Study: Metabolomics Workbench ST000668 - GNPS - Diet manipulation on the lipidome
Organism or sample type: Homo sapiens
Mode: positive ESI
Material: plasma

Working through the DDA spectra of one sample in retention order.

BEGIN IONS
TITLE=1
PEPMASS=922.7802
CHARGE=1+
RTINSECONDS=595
892.7359 100 C57H98NO6+ (C2H6 lost)
922.7808 73 C59H104NO6+ (precursor)
888.7959 26
842.7198 18 C53H96NO6+ (C6H8 lost)
571.4694 12 C37H63O4+
573.4851 9 C37H65O4+
547.4707 7 C35H63O4+
875.7121 6
597.4852 5 C39H65O4+
601.5153 4 C39H69O4+
END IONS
The ion is C59H104NO6+.

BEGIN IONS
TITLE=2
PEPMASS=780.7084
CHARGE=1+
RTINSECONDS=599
780.7028 100 C48H94NO6+ (precursor)
507.4403 20 C32H59O4+
521.4529 17 C33H61O4+
481.4217 17 C30H57O4+
535.4678 15 C34H63O4+
563.4999 13 C36H67O4+
577.5134 8
509.4597 8 C32H61O4+
495.4307 7
549.4835 5 C35H65O4+
END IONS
The ion is C48H94NO6+.

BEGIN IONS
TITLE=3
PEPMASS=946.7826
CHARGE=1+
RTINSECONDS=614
946.7805 100 C61H104NO6+ (precursor)
625.5168 16 C41H69O4+
916.8245 11
930.8398 9
601.5163 6 C39H69O4+
929.7527 4 C61H101O6+ (NH3 lost)
647.4991 3 C43H67O4+
599.4982 2
627.5300 2 C41H71O4+
339.2883 2 C21H39O3+
END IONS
Lipid: TG 58:9 (C61H100O6, [M+NH4]+).

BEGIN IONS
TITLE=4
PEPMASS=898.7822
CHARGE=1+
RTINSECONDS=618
898.7756 100 C57H104NO6+ (precursor)
601.5125 86
599.4973 83
881.7508 75
603.5283 47
625.5146 23 C41H69O4+
575.4998 20 C37H67O4+
863.7427 11 C57H99O5+ (H2O + NH3 lost)
577.5131 10
597.4841 7 C39H65O4+
END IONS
Formula only (level 4): ion C57H104NO6+; adduct uncertain.

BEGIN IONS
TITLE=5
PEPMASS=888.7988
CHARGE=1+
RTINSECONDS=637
888.7964 100 C56H106NO6+ (precursor)
589.5154 24 C38H69O4+
591.5308 18 C38H71O4+
601.5153 17 C39H69O4+
551.5007 14 C35H67O4+
824.7651 12 C51H102NO6+ (C5H4 lost)
870.8578 8
603.5306 6 C39H71O4+
615.5305 4 C40H71O4+
575.4985 3
END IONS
The ion is C56H106NO6+.
